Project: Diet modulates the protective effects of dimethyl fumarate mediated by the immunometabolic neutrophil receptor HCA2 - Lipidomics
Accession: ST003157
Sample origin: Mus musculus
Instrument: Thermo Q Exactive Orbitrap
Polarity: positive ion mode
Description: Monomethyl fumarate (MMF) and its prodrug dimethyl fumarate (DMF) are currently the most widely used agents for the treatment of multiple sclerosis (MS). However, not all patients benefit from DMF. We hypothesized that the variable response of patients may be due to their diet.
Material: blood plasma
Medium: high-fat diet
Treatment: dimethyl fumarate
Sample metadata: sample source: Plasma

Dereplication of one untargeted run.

{"Title": 1, "RtSec": 1231, "CollisionEnergy": 27.5, "Charge": "1+", "PrecursorMz": 927.8096, "mz": [95.0859, 81.0702, 67.0546, 109.1016, 671.5010, 91.9533, 83.0858, 597.4871, 577.5169, 121.1018, 93.0702, 123.1170, 97.1017, 107.0857, 69.0703, 628.5370, 135.1178, 79.0547], "height": [100.0, 92.6, 62.4, 58.1, 51.5, 43.0, 41.2, 40.4, 35.8, 32.9, 31.9, 31.6, 27.4, 26.2, 26.0, 25.4, 24.6, 24.6], "ion": ["C7H11+", "C6H9+", "C5H7+", "C8H13+", "", "", "C6H11+", "", "", "C9H13+", "C7H9+", "C9H15+", "C7H13+", "C8H11+", "C5H9+", "C40H70NO4+", "C10H15+", "C6H7+"]}
Assignment: Ion formula C58H107N2O6+; adduct and structure open. This ion alone may not settle the call. (p = 0.98)

{"Title": 2, "RtSec": 1232, "CollisionEnergy": 27.5, "Charge": "1+", "PrecursorMz": 782.7214, "mz": [184.0738, 509.4575, 523.4738, 537.4892, 95.0858, 91.9486, 57.0704, 109.1017, 71.0859, 81.0702, 91.9549, 85.1014, 123.1173, 239.2394, 86.0970, 137.1337, 83.0863, 185.8166], "height": [100.0, 65.4, 50.7, 40.8, 30.2, 28.5, 28.1, 26.2, 24.9, 24.8, 22.1, 20.2, 18.6, 11.7, 9.9, 9.7, 9.1, 8.2], "ion": ["", "C32H61O4+", "C33H63O4+", "C34H65O4+", "C7H11+", "", "C4H9+", "C8H13+", "C5H11+", "C6H9+", "", "C6H13+", "C9H15+", "C16H31O+", "", "C10H17+", "C6H11+", ""]}
Assignment: Level 3: TG 45:0 | C48H92O6 | [M+NH4]+. Sum composition; the individual chains are not resolved.

{"Title": 3, "RtSec": 1233, "CollisionEnergy": 27.5, "Charge": "1+", "PrecursorMz": 846.7537, "mz": [573.4910, 95.0858, 81.0702, 551.5068, 549.4907, 313.2742, 109.1017, 575.5035, 83.0857, 71.0858, 121.1016, 67.0547, 85.1016, 69.0702, 547.4742, 135.1174, 97.1016, 239.2367], "height": [100.0, 98.8, 70.5, 58.0, 55.6, 45.6, 44.5, 43.5, 43.3, 43.0, 40.8, 39.5, 35.2, 34.1, 32.9, 32.5, 31.3, 27.8], "ion": ["C37H65O4+", "C7H11+", "C6H9+", "C35H67O4+", "C35H65O4+", "C19H37O3+", "C8H13+", "C37H67O4+", "C6H11+", "C5H11+", "C9H13+", "C5H7+", "C6H13+", "C5H9+", "C35H63O4+", "C10H15+", "C7H13+", "C16H31O+"]}
Assignment: triacylglycerol; TG 50:3; C53H96O6; [M+NH4]+.
